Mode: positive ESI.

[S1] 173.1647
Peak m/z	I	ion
86.096	100	C5H12N+
173.165	57	precursor
156.138	44	C9H18NO+
114.091	18	C6H12NO+
128.951	10
131.118	9	C6H15N2O+
100.076	9	C5H10NO+
103.123	8	C5H15N2+
146.961	7
149.940	7
ID: Likely formula C9H20N2O ([M+H]+, ion C9H21N2O+). Retention time: 0.5 min.

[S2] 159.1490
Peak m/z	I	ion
159.149	100	precursor
86.096	95	C5H12N+
142.123	55	C8H16NO+
100.112	39	C6H14N+
128.107	29	C7H14NO+
113.964	21
101.060	14
86.060	12	C4H8NO+
72.081	12	C4H10N+
70.065	9	C4H8N+
ID: Likely formula C8H18N2O ([M+H]+, ion C8H19N2O+). Class: Carboxylic acids and derivatives. Retention time: 0.4 min.

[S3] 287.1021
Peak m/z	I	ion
287.102	100	precursor
214.074	23	C12H10N2O2+•
259.108	12	C14H15N2O3+
168.065	9	C8H10NO3+
227.081	9	C13H11N2O2+
150.055	7	C8H8NO2+
241.097	6	C14H13N2O2+
269.091	6	C15H13N2O3+
122.060	6	C7H8NO+
86.097	6
ID: Likely formula C15H14N2O4 ([M+H]+, ion C15H15N2O4+). Retention time: 1.9 min.

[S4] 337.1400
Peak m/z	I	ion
188.071	100	C11H10NO2+
229.097	71	C13H13N2O2+
302.102	66	C16H16NO5+
116.070	47	C5H10NO2+
146.060	44	C9H8NO+
188.055	35	C7H10NO5+
319.128	32	C16H19N2O5+
156.081	32	C11H10N+
136.076	27	C8H10NO+
301.118	27	C16H17N2O4+
ID: Likely formula C16H20N2O6 ([M+H]+, ion C16H21N2O6+). Retention time: 1.0 min.

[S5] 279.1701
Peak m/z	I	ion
84.081	100	C5H10N+
129.102	99	C6H13N2O+
279.170	66	precursor
130.087	45	C6H12NO2+
105.070	33	C8H9+
149.023	25
70.065	21	C4H8N+
147.113	21	C6H15N2O2+
80.948	18
86.096	18
ID: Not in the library, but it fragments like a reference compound (NCCCCC(NC(=O)Cc1ccccc1)C(=O)O) offset by +14.0157 = +CH2. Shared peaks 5, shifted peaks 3. Likely C15H22N2O3, observed as [M+H]+. The scaffold is a hypothesis. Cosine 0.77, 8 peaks. Retention time: 1.6 min.

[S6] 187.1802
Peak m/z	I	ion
187.180	100	precursor
142.123	37	C8H16NO+
86.096	21	C5H12N+
114.128	20	C7H16N+
86.060	6	C4H8NO+
100.112	4	C6H14N+
128.070	3
74.060	2	C3H8NO+
69.070	2	C5H9+
116.071	2
ID: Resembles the [M+H]+ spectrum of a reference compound (CCNCCCCCNC(C)=O, m/z 173.1648); the precursor differs by +CH2. 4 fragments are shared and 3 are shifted. Formula C10H22N2O, [M+H]+. The formula is firmer than the structure. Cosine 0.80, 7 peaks. Retention time: 0.4 min.

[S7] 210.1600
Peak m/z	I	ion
95.060	100	C5H7N2+
210.160	65	precursor
87.044	65
112.087	62	C5H10N3+
175.097	24
84.960	20
192.150	18	C11H18N3+
80.948	14
146.993	11
151.039	10
ID: Likely formula C11H19N3O ([M+H]+, ion C11H20N3O+). Retention time: 1.5 min.

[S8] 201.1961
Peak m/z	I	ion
86.096	100	C5H12N+
201.196	82	precursor
184.169	48	C11H22NO+
94.065	20	C6H8N+
128.040	19
81.070	15	C6H9+
141.047	15
185.039	13
174.076	12
103.123	11	C5H15N2+
ID: Likely formula C11H24N2O ([M+H]+, ion C11H25N2O+). Retention time: 1.7 min.
Ranked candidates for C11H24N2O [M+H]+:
N-(5-aminopentyl)hexanamide, CCCCCC(=O)NCCCCCN (in silico) 0.11
something else 0.89

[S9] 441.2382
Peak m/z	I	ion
423.228	100	C25H31N2O4+
86.096	59	C5H12N+
213.160	44	C11H21N2O2+
185.165	42	C10H21N2O+
116.071	35	C5H10NO2+
229.155	26	C11H21N2O3+
363.206	22	C23H27N2O2+
200.092	18	C9H14NO4+
72.081	16	C4H10N+
70.065	15	C4H8N+
ID: Likely formula C25H32N2O5 ([M+H]+, ion C25H33N2O5+). Retention time: 2.1 min.
Ranked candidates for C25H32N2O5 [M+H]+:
Ifetroban, CCCCCNC(=O)c1coc(C2C3CCC(O3)C2Cc2ccccc2CCC(=O)O)n1 0.32
something else 0.68

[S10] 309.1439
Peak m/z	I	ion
120.081	100	C8H10N+
166.086	81	C9H12NO2+
70.065	13	C4H8N+
86.096	10	C5H12N+
213.123	10	C10H17N2O3+
72.081	8	C4H10N+
126.056	6	C6H8NO2+
87.044	6	C4H7O2+
84.081	6	C5H10N+
290.161	5
ID: Likely formula C15H20N2O5 ([M+H]+, ion C15H21N2O5+). Class: Carboxylic acids and derivatives. Retention time: 0.5 min.

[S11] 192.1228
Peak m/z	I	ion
192.123	100	precursor
146.118	63	C7H16NO2+
160.097	42	C7H14NO3+
128.107	31	C7H14NO+
102.055	30	C4H8NO2+
60.081	13	C3H10N+
147.065	7	C6H11O4+
87.044	7	C4H7O2+
75.044	6	C3H7O2+
174.113	5	C8H16NO3+
ID: The ion is C8H18NO4+. Retention time: 0.3 min.

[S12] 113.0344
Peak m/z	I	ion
113.034	100	precursor
70.029	30	C3H4NO+
96.008	18	C4H2NO2+
95.024	3	C4H3N2O+
95.060	2
72.937	2
79.018	1
68.050	1
ID: [M+H]+ of Uracil (C4H4N2O2); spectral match. O=c1cc[nH]c(=O)[nH]1. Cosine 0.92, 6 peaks. Retention time: 0.3 min.

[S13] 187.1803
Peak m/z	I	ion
86.096	100	C5H12N+
187.180	59	precursor
170.154	41	C10H20NO+
146.060	38
103.123	9	C5H15N2+
85.065	8	C5H9O+
118.065	8
57.070	7	C4H9+
144.081	7
114.091	6	C6H12NO+
ID: Likely formula C10H22N2O ([M+H]+, ion C10H23N2O+). Retention time: 1.0 min.
Ranked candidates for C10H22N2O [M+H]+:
C5:0 Cadaverine, CCCCC(=O)NCCCCCN (in silico) 0.08
N-(5-aminopentyl)-3-methylbutanamide, CC(C)CC(=O)NCCCCCN (in silico) 0.04
something else 0.88

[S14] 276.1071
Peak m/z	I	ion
86.096	100	C5H12N+
138.055	98	C7H8NO2+
132.102	88	C6H14NO2+
144.065	29	C6H10NO3+
126.055	24	C6H8NO2+
168.066	16	C8H10NO3+
159.028	12
186.076	10	C8H12NO4+
133.105	10
98.060	10	C5H8NO+
ID: The ion is C11H18NO7+. Class: Organooxygen compounds. Retention time: 0.4 min.
Ranked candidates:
N-Acetylmuramic Acid, CC(=O)NC1C(O)OC(CO)C(O)C1OC(C)C(=O)O as [M+H-H2O]+ 0.34
CC(O)=NC1C2OCC(O2)C(O)C1OC(C)C(=O)O as [M+H]+ 0.28
C=CC(=O)N(C(C)=O)C1C(O)OC(CO)C(O)C1O as [M+H]+ 0.08
something else 0.30

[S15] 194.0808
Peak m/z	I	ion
148.076	100	C9H10NO+
194.081	24	precursor
146.060	15	C9H8NO+
89.060	6	C4H9O2+
149.079	5
153.041	3
ID: Likely formula C10H11NO3 ([M+H]+, ion C10H12NO3+). Retention time: 0.4 min.
Ranked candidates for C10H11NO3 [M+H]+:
7-hydroxy-1,2,3,4-tetrahydroisoquinoline-3-carboxylic acid, O=C(O)C1Cc2ccc(O)cc2CN1 0.19
6-hydroxy-1,2,3,4-tetrahydroisoquinoline-3-carboxylic acid, O=C(O)C1Cc2cc(O)ccc2CN1 0.07
something else 0.74

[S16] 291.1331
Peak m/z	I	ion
291.133	100	precursor
273.124	29	C15H17N2O3+
256.097	19	C15H14NO3+
228.101	11	C14H14NO2+
110.060	11	C6H8NO+
164.071	9	C9H10NO2+
214.087	9	C13H12NO2+
182.081	8	C9H12NO3+
86.097	6	C5H12N+
186.091	3	C12H12NO+
ID: Likely formula C15H18N2O4 ([M+H]+, ion C15H19N2O4+). Retention time: 1.0 min.

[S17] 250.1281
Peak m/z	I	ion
186.112	100	C9H16NO3+
232.118	87	C10H18NO5+
214.107	67	C10H16NO4+
204.123	31	C9H18NO4+
168.102	27	C9H14NO2+
72.081	23
131.058	10
150.091	9	C9H12NO+
84.081	9	C5H10N+
196.097	8	C10H14NO3+
ID: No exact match. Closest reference: a known compound, CC(C)CC(NC(C=O)C(O)C(O)C(O)CO)C(=O)O ([M+H]+ 294.1547), shifted by -44.0262 (-C2H4O). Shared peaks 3, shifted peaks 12. Ion C10H20NO6+, neutral C10H19NO6. The link is tentative. Retention time: 0.3 min.

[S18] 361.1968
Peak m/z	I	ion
307.164	100	C16H23N2O4+
200.128	91	C10H18NO3+
325.176	50	C16H25N2O5+
164.107	44	C10H14NO+
116.071	18	C5H10NO2+
218.139	17	C10H20NO4+
166.122	13	C10H16NO+
86.096	11	C5H12N+
203.103	11	C8H15N2O4+
343.185	10	C16H27N2O6+
ID: Likely formula C16H28N2O7 ([M+H]+, ion C16H29N2O7+). Retention time: 1.1 min.

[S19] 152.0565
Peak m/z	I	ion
152.057	100	precursor
110.035	23	C4H4N3O+
128.045	8
135.030	4	C5H3N4O+
136.014	4
89.060	2
128.019	2
87.044	2
134.096	2
69.034	1
ID: The ion is C5H6N5O+. Retention time: 0.4 min.

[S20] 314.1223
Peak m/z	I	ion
296.112	100	C14H18NO6+
250.107	96	C13H16NO4+
278.102	87	C14H16NO5+
165.055	36	C9H9O3+
137.046	32
136.076	27	C8H10NO+
114.055	22	C5H8NO2+
107.049	16	C7H7O+
123.044	16	C7H7O2+
148.076	15	C9H10NO+
ID: Likely formula C14H19NO7 ([M+H]+, ion C14H20NO7+). Retention time: 0.4 min.
Ranked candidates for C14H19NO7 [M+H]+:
O=C(O)C(Cc1ccc(O)cc1)NCC1(O)OCC(O)C1O (in silico) 0.13
O=C(O)C(Cc1ccc(O)cc1)NCC(=O)C(O)C(O)CO (in silico) 0.06
something else 0.81

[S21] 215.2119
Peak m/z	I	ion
215.212	100	precursor
114.128	19	C7H16N+
86.096	17	C5H12N+
170.154	12	C10H20NO+
84.960	10
70.065	6	C4H8N+
169.076	6
176.938	6
151.938	5
141.048	5
ID: Likely formula C12H26N2O ([M+H]+, ion C12H27N2O+). Retention time: 1.5 min.

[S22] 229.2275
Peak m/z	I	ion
229.228	100	precursor
86.097	23	C5H12N+
114.128	22	C7H16N+
70.065	14	C4H8N+
184.170	12	C11H22NO+
212.092	10
116.071	8
127.032	5
104.071	5
98.060	4	C5H8NO+
ID: Likely formula C13H28N2O ([M+H]+, ion C13H29N2O+). Retention time: 1.9 min.

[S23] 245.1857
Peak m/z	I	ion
86.096	100	C5H12N+
129.102	23	C6H13N2O+
84.081	21	C5H10N+
245.186	17	precursor
147.113	10
130.087	10
81.070	6
240.910	6
84.960	3
ID: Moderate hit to Leucylleucine, CC(C)CC(N)C(=O)NC(CC(C)C)C(=O)O; C12H24N2O3 as [M+H]+. The formula is firmer than the structure. The spectrum does not separate it from H-Leu-Ile-OH (CCC(C)C(NC(=O)C(N)CC(C)C)C(=O)O). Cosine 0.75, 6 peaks. Retention time: 1.4 min.

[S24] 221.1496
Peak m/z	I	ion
72.081	100	C4H10N+
186.112	29	C9H16NO3+
221.149	28	precursor
168.102	18	C9H14NO2+
204.123	17	C9H18NO4+
185.128	11	C9H17N2O2+
177.061	11
70.065	9	C4H8N+
203.139	9	C9H19N2O3+
90.977	8
ID: Likely formula C9H20N2O4 ([M+H]+, ion C9H21N2O4+). Class: Organooxygen compounds. Retention time: 0.3 min.
Ranked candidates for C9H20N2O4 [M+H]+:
NCCCCNCC(=O)C(O)C(O)CO (in silico) 0.18
2-(4-aminobutylamino)oxane-3,4,5-triol, NCCCCNC1OCC(O)C(O)C1O 0.07
something else 0.75

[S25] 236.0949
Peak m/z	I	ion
172.097	100	C8H14NO3+
172.942	37
166.053	35	C5H12NO3S+
190.953	29
126.091	27	C7H12NO+
213.969	21
195.959	20
74.024	18	C2H4NO2+
56.050	16	C3H6N+
113.964	16	C3NO2S+
ID: Likely formula C9H17NO4S ([M+H]+, ion C9H18NO4S+). Class: Carboxylic acids and derivatives. Retention time: 0.6 min.

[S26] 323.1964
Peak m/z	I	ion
323.196	100	precursor
59.061	70	C2H7N2+
70.065	41	C4H8N+
86.097	29	C5H12N+
72.081	26	C4H10N+
247.133	22	C15H19O3+
129.102	15	C6H13N2O+
84.081	15	C5H10N+
120.081	13	C8H10N+
205.123	8	C13H17O2+
ID: Ion formula probably C17H27N2O4+. Retention time: 1.6 min.

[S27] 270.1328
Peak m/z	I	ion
252.123	100	C13H18NO4+
121.065	96	C8H9O+
137.046	38
153.041	18
132.065	15	C5H10NO3+
218.034	10
270.133	10	precursor
200.023	7
253.126	6
172.028	5
ID: Likely formula C13H19NO5 ([M+H]+, ion C13H20NO5+). Retention time: 0.5 min.

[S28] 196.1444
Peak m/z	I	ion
95.060	100	C5H7N2+
112.087	59	C5H10N3+
196.144	53	precursor
89.060	19
178.134	16	C10H16N3+
73.029	8
190.953	7
172.942	6
133.086	4
57.070	4
ID: Likely formula C10H17N3O ([M+H]+, ion C10H18N3O+). Class: Fatty Acyls. Retention time: 0.6 min.

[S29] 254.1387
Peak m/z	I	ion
236.128	100	C13H18NO3+
87.044	46	C4H7O2+
105.070	43	C8H9+
254.139	12	precursor
174.022	8
131.070	8	C6H11O3+
134.096	7	C9H12N+
237.131	7
120.081	5	C8H10N+
219.123	5
ID: Likely formula C13H19NO4 ([M+H]+, ion C13H20NO4+). Retention time: 0.7 min.

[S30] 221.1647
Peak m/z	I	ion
86.097	100	C5H12N+
221.165	91	precursor
204.139	55	C13H18NO+
91.054	22	C7H7+
120.081	18	C8H10N+
90.977	11
58.066	7	C3H8N+
103.123	6	C5H15N2+
102.091	6	C5H12NO+
164.071	6
ID: Likely formula C13H20N2O ([M+H]+, ion C13H21N2O+). Retention time: 1.5 min.
Ranked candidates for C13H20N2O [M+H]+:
N-(5-aminopentyl)-2-phenylacetamide, NCCCCCNC(=O)Cc1ccccc1 (in silico) 0.23
something else 0.77

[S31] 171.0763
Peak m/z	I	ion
153.066	100	C7H9N2O2+
111.055	86	C5H7N2O+
171.076	28	precursor
148.977	10
89.071	6	C3H9N2O+
130.966	5
86.096	5
154.070	5
125.071	4	C6H9N2O+
72.045	4
ID: Likely formula C7H10N2O3 ([M+H]+, ion C7H11N2O3+). Retention time: 0.6 min.
Ranked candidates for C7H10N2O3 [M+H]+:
3-(6-oxo-4,5-dihydro-1H-pyridazin-3-yl)propanoic acid, O=C(O)CCC1=NN=C(O)CC1 0.06
3-(5-methyl-2-oxo-1,3-dihydroimidazol-4-yl)propanoic acid, Cc1[nH]c(=O)[nH]c1CCC(=O)O 0.05
3-(1-methyl-5-oxo-4H-imidazol-4-yl)propanoic acid, CN1C=NC(CCC(=O)O)C1=O 0.03
something else 0.86

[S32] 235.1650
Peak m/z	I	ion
84.081	100	C5H10N+
86.096	87	C5H12N+
235.165	35	precursor
164.107	34	C10H14NO+
182.118	26	C10H16NO2+
199.144	22	C10H19N2O2+
126.055	22	C6H8NO2+
98.919	21
138.055	19
199.990	17
ID: Likely formula C10H22N2O4 ([M+H]+, ion C10H23N2O4+). Retention time: 0.3 min.
Ranked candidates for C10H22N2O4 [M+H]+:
1-(5-aminopentylamino)-3,4,5-trihydroxypentan-2-one, NCCCCCNCC(=O)C(O)C(O)CO 0.39
NCCCCCNCC1OC(O)C(O)C1O (in silico) 0.03
something else 0.58

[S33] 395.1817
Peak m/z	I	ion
341.150	100	C19H21N2O4+
359.161	78	C19H23N2O5+
234.113	73	C13H16NO3+
198.091	56	C13H12NO+
116.071	27	C5H10NO2+
70.066	19	C4H8N+
86.096	18	C5H12N+
171.081	18	C12H11O+
244.096	17	C14H14NO3+
120.081	15	C8H10N+
ID: The ion is C19H27N2O7+. Class: Carboxylic acids and derivatives. Retention time: 1.8 min.

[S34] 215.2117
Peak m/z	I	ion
215.212	100	precursor
114.128	24	C7H16N+
86.096	17	C5H12N+
192.061	13
170.154	11	C10H20NO+
84.960	7
176.938	6
88.039	6
158.927	3
204.933	3
ID: Likely formula C12H26N2O ([M+H]+, ion C12H27N2O+). Retention time: 1.1 min.

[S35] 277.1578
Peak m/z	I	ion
118.069	100	C5H12NS+
70.065	52	C4H8N+
277.156	17	precursor
72.081	9	C4H10N+
84.081	8	C5H10N+
86.096	8	C5H12N+
235.168	7
120.081	4
61.011	3
ID: Likely formula C12H24N2O3S ([M+H]+, ion C12H25N2O3S+). Retention time: 1.6 min.

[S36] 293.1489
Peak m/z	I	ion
144.081	100	C10H10N+
185.107	24	C12H13N2+
275.138	16	C15H19N2O3+
246.112	14	C14H16NO3+
258.112	12	C15H16NO3+
293.149	11	precursor
156.081	5	C11H10N+
145.084	4
257.128	3
ID: Likely formula C15H20N2O4 ([M+H]+, ion C15H21N2O4+). Retention time: 1.4 min.
Ranked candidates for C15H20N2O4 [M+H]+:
2-[2-(1H-indol-3-yl)ethylamino]oxane-3,4,5-triol, OC1COC(NCCc2c[nH]c3ccccc23)C(O)C1O 0.08
OCC(O)C(O)C(O)C1NCCc2c1[nH]c1ccccc21 (in silico) 0.08
something else 0.84

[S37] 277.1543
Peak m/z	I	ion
84.081	100	C5H10N+
277.154	24	precursor
144.081	23	C10H10N+
170.096	5	C12H12N+
230.139	4
88.039	4	C3H6NO2+
259.143	4
146.081	3
ID: Ion formula probably C15H21N2O3+. Another ion of the same compound would help confirm this. Retention time: 1.4 min.

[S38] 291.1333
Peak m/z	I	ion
291.133	100	precursor
256.096	27	C15H14NO3+
273.123	20	C15H17N2O3+
164.071	12	C9H10NO2+
228.102	12	C14H14NO2+
214.086	11	C13H12NO2+
110.060	9	C6H8NO+
182.081	9	C9H12NO3+
274.105	7
136.076	5	C8H10NO+
ID: Likely formula C15H18N2O4 ([M+H]+, ion C15H19N2O4+). Retention time: 1.4 min.

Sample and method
Source given for the study: environmental samples
Instrument: Q Exactive
Preparation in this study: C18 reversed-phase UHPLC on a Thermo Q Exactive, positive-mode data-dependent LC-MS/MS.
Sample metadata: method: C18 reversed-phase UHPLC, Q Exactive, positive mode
Dataset: EMP 500 Metabolomics
Keywords: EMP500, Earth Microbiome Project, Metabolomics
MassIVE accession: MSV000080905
